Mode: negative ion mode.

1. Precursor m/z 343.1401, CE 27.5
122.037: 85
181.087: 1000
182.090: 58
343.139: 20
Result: Ion formula C16H23O8-; adduct and structure open. Class: Organooxygen compounds. Estimated probability 1.00.
Peak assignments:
- m/z 181.087 C10H13O3- (C6H10O5 lost)
- m/z 343.139 precursor

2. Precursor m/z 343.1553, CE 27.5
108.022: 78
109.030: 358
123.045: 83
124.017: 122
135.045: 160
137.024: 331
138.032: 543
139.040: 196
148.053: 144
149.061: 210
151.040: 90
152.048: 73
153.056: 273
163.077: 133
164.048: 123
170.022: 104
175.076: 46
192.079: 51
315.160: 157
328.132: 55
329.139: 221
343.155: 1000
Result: C20H23O5-; most likely C20H24O5 as [M-H]-. No structure assigned. Estimated probability 0.98.
Peak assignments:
- m/z 108.022 C6H4O2-•
- m/z 109.030 C6H5O2-
- m/z 123.045 C7H7O2-
- m/z 124.017 C6H4O3-•
- m/z 135.045 C8H7O2-
- m/z 137.024 C7H5O3-
- m/z 138.032 C7H6O3-•
- m/z 139.040 C7H7O3-
- m/z 148.053 C9H8O2-•
- m/z 149.061 C9H9O2- (C11H14O3 lost)
- m/z 151.040 C8H7O3- (C12H16O2 lost)
- m/z 152.048 C8H8O3-•
- m/z 153.056 C8H9O3- (C12H14O2 lost)
- m/z 163.077 C10H11O2- (C10H12O3 lost)
- m/z 164.048 C9H8O3-•
- m/z 170.022 C7H6O5-•
- m/z 175.076 C11H11O2- (C9H12O3 lost)
- m/z 315.160 C19H23O4- (CO lost)
- m/z 328.132 C19H20O5-•
- m/z 329.139 C19H21O5- (CH2 lost)
- m/z 343.155 precursor

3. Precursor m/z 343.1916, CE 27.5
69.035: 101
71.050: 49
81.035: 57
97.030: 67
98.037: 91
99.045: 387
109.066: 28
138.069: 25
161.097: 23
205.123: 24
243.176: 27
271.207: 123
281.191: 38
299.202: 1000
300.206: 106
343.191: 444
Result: C21H27O4-; most likely C21H28O4 as [M-H]-. No structure assigned. Estimated probability 0.99.
Peak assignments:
- m/z 69.035 C4H5O-
- m/z 71.050 C4H7O-
- m/z 81.035 C5H5O-
- m/z 97.030 C5H5O2-
- m/z 99.045 C5H7O2-
- m/z 271.207 C19H27O- (C2O3 lost)
- m/z 299.202 C20H27O2- (CO2 lost)
- m/z 343.191 precursor

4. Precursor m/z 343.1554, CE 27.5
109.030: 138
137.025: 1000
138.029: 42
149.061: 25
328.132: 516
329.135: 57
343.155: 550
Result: C20H23O5-; most likely C20H24O5 as [M-H]-. No structure assigned. Class: Dibenzylbutane lignans. Estimated probability 0.99.
Peak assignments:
- m/z 109.030 C6H5O2-
- m/z 137.025 C7H5O3-
- m/z 328.132 C19H20O5-•
- m/z 343.155 precursor
Ranked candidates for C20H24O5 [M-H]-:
- COc1cc(CC(C)C(C)Cc2ccc3c(c2)OCO3)c(O)cc1O (in silico): 0.18
- none of these: 0.82

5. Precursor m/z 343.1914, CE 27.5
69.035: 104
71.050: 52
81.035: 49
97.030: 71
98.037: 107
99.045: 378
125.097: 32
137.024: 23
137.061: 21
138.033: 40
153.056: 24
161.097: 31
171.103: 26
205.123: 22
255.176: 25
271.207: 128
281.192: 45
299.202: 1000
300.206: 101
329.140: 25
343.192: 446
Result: C21H27O4-; most likely C21H28O4 as [M-H]-. No structure assigned. Estimated probability 0.99.
Peak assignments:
- m/z 69.035 C4H5O-
- m/z 71.050 C4H7O-
- m/z 81.035 C5H5O-
- m/z 97.030 C5H5O2-
- m/z 99.045 C5H7O2-
- m/z 271.207 C19H27O- (C2O3 lost)
- m/z 281.192 C20H25O- (CH2O3 lost)
- m/z 299.202 C20H27O2- (CO2 lost)
- m/z 343.192 precursor

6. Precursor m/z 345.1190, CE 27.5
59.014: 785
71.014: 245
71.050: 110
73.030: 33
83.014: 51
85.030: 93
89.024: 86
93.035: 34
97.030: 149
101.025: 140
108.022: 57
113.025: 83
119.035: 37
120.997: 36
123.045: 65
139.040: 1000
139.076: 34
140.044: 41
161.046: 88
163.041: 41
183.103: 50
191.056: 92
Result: Ion formula C15H21O9-; adduct and structure open. Estimated probability 1.00.
Peak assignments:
- m/z 59.014 C2H3O2-
- m/z 71.014 C3H3O2-
- m/z 71.050 C4H7O-
- m/z 83.014 C4H3O2-
- m/z 85.030 C4H5O2-
- m/z 89.024 C3H5O3-
- m/z 97.030 C5H5O2-
- m/z 101.025 C4H5O3-
- m/z 113.025 C5H5O3-
- m/z 123.045 C7H7O2-
- m/z 139.040 C7H7O3-
- m/z 161.046 C6H9O5- (C9H12O4 lost)
- m/z 163.041 C9H7O3- (C6H14O6 lost)
- m/z 183.103 C10H15O3- (C5H6O6 lost)
- m/z 191.056 C7H11O6- (C8H10O3 lost)

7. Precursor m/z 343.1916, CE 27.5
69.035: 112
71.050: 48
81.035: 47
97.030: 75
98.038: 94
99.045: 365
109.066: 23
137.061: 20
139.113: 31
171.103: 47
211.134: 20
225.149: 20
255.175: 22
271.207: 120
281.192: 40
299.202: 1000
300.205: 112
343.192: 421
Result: C21H27O4-; most likely C21H28O4 as [M-H]-. No structure assigned. Estimated probability 0.99.
Peak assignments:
- m/z 69.035 C4H5O-
- m/z 71.050 C4H7O-
- m/z 81.035 C5H5O-
- m/z 97.030 C5H5O2-
- m/z 99.045 C5H7O2-
- m/z 171.103 C9H15O3- (C12H12O lost)
- m/z 271.207 C19H27O- (C2O3 lost)
- m/z 281.192 C20H25O- (CH2O3 lost)
- m/z 299.202 C20H27O2- (CO2 lost)
- m/z 343.192 precursor

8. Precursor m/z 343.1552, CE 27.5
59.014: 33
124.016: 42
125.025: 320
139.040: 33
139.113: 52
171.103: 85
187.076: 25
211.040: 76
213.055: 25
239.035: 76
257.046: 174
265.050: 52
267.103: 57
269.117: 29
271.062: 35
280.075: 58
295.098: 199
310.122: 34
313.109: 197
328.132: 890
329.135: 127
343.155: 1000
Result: C20H23O5-; most likely C20H24O5 as [M-H]-. No structure assigned. Estimated probability 0.99.
Peak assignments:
- m/z 125.025 C6H5O3-
- m/z 139.113 C9H15O-
- m/z 171.103 C9H15O3- (C11H8O2 lost)
- m/z 211.040 C13H7O3- (C7H16O2 lost)
- m/z 257.046 C14H9O5- (C6H14 lost)
- m/z 267.103 C17H15O3- (C3H8O2 lost)
- m/z 295.098 C18H15O4- (C2H8O lost)
- m/z 313.109 C18H17O5- (C2H6 lost)
- m/z 328.132 C19H20O5-•
- m/z 343.155 precursor
Ranked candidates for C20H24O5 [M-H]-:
- 3',4,4'-trihydroxy-5,5'-dimethoxy-2,7'-cyclolignan, COc1cc2c(cc1O)C(c1cc(O)c(O)c(OC)c1)C(C)C(C)C2: 0.05
- COc1cc2c(cc1O)C(c1cc(OC)c(O)cc1O)C(C)C(C)C2 (in silico): 0.05
- none of these: 0.90

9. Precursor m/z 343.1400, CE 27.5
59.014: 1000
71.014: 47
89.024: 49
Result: C16H23O8-; most likely C16H24O8 as [M-H]-. No structure assigned. Estimated probability 0.91.
Peak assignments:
- m/z 59.014 C2H3O2-
- m/z 71.014 C3H3O2-
- m/z 89.024 C3H5O3-

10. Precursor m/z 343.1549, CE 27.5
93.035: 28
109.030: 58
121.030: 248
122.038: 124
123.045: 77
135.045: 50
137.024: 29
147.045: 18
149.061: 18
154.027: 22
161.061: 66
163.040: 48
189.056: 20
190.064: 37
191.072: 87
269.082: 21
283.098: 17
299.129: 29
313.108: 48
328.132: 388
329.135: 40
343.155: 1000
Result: Ion formula C20H23O5-; adduct and structure open. Estimated probability 1.00.
Peak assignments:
- m/z 93.035 C6H5O-
- m/z 109.030 C6H5O2-
- m/z 121.030 C7H5O2-
- m/z 122.038 C7H6O2-•
- m/z 123.045 C7H7O2-
- m/z 135.045 C8H7O2-
- m/z 137.024 C7H5O3-
- m/z 147.045 C9H7O2- (C11H16O3 lost)
- m/z 149.061 C9H9O2- (C11H14O3 lost)
- m/z 161.061 C10H9O2- (C10H14O3 lost)
- m/z 163.040 C9H7O3- (C11H16O2 lost)
- m/z 189.056 C11H9O3- (C9H14O2 lost)
- m/z 191.072 C11H11O3- (C9H12O2 lost)
- m/z 269.082 C16H13O4- (C4H10O lost)
- m/z 283.098 C17H15O4- (C3H8O lost)
- m/z 299.129 C18H19O4- (C2H4O lost)
- m/z 313.108 C18H17O5- (C2H6 lost)
- m/z 328.132 C19H20O5-•
- m/z 343.155 precursor

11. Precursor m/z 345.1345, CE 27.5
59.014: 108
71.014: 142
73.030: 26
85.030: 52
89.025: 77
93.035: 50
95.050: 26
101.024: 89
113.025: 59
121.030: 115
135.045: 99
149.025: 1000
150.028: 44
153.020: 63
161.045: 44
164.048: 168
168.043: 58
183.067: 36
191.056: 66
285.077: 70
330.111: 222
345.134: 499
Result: Ion formula C19H21O6-; adduct and structure open. Estimated probability 1.00.
Peak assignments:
- m/z 59.014 C2H3O2-
- m/z 71.014 C3H3O2-
- m/z 85.030 C4H5O2-
- m/z 89.025 C3H5O3-
- m/z 93.035 C6H5O-
- m/z 101.024 C4H5O3-
- m/z 113.025 C5H5O3-
- m/z 121.030 C7H5O2-
- m/z 135.045 C8H7O2-
- m/z 149.025 C8H5O3- (C11H16O3 lost)
- m/z 153.020 C7H5O4- (C12H16O2 lost)
- m/z 161.045 C6H9O5- (C13H12O lost)
- m/z 164.048 C9H8O3-•
- m/z 191.056 C7H11O6- (C12H10 lost)
- m/z 285.077 C16H13O5- (C3H8O lost)
- m/z 330.111 C18H18O6-•
- m/z 345.134 precursor

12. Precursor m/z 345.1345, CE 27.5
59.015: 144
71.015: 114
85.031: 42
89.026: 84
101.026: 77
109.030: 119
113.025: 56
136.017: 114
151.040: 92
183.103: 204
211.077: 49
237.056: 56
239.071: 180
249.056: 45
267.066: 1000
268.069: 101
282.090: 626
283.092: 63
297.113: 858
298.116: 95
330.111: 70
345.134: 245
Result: Ion formula C19H21O6-; adduct and structure open. Estimated probability 1.00.
Peak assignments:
- m/z 59.015 C2H3O2-
- m/z 71.015 C3H3O2-
- m/z 109.030 C6H5O2-
- m/z 113.025 C5H5O3-
- m/z 136.017 C7H4O3-•
- m/z 151.040 C8H7O3- (C11H14O3 lost)
- m/z 183.103 C10H15O3- (C9H6O3 lost)
- m/z 211.077 C14H11O2- (C5H10O4 lost)
- m/z 239.071 C15H11O3- (C4H10O3 lost)
- m/z 249.056 C16H9O3- (C3H12O3 lost)
- m/z 267.066 C16H11O4- (C3H10O2 lost)
- m/z 282.090 C17H14O4-•
- m/z 297.113 C18H17O4- (CH4O2 lost)
- m/z 345.134 precursor

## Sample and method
Source given for the study: Schisandra chinensis
Mass spectrometer: Q Exactive
Project: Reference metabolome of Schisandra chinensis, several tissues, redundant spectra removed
